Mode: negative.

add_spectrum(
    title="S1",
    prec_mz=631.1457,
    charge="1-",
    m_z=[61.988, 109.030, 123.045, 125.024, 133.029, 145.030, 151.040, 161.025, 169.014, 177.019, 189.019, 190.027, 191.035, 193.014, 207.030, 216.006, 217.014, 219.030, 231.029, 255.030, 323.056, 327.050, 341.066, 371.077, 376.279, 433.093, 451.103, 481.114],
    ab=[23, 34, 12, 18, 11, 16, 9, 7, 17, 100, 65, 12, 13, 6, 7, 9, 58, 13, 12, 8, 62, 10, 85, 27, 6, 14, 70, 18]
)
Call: Composition C33H27O13-; not identified further. Energy setting: 27.5.

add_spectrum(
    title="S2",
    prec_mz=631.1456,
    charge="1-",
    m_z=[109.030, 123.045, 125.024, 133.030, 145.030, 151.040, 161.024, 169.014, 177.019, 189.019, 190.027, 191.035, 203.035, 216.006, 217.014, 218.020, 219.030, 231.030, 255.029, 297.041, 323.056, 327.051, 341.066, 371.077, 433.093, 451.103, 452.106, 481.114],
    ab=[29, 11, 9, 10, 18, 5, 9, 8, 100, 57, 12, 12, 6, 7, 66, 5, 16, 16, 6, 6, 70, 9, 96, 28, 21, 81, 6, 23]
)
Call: Ion C33H27O13-, likely [M-H]- of C33H28O13; structure open. Energy setting: 27.5.

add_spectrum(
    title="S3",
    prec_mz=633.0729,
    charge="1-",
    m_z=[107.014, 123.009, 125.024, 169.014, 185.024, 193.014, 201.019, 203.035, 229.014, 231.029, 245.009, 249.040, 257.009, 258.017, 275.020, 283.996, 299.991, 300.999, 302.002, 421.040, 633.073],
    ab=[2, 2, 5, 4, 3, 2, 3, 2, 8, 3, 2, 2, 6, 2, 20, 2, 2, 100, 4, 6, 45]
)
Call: Ion C27H21O18-, likely [M-H]- of C27H22O18; structure open. Class: Tannins. Energy setting: 27.5.

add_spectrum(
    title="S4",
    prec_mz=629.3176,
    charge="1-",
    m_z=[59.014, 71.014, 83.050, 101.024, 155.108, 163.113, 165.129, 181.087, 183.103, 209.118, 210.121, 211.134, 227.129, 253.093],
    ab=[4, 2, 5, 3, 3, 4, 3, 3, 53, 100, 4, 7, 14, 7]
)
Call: Formula only (level 4): ion C31H49O13-; adduct uncertain. Energy setting: 27.5.

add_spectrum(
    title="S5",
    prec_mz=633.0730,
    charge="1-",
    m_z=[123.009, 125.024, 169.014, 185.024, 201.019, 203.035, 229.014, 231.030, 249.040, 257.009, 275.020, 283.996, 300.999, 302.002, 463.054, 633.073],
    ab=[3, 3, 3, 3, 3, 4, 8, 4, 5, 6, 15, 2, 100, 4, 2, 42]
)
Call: Ion C27H21O18-, likely [M-H]- of C27H22O18; structure open. Class: Tannins. Energy setting: 27.5.

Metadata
Species named by the depositors: Bergenia purpurascens
Instrument: Q Exactive
Study: Reference metabolome of Bergenia purpurascens, several tissues, redundant spectra removed
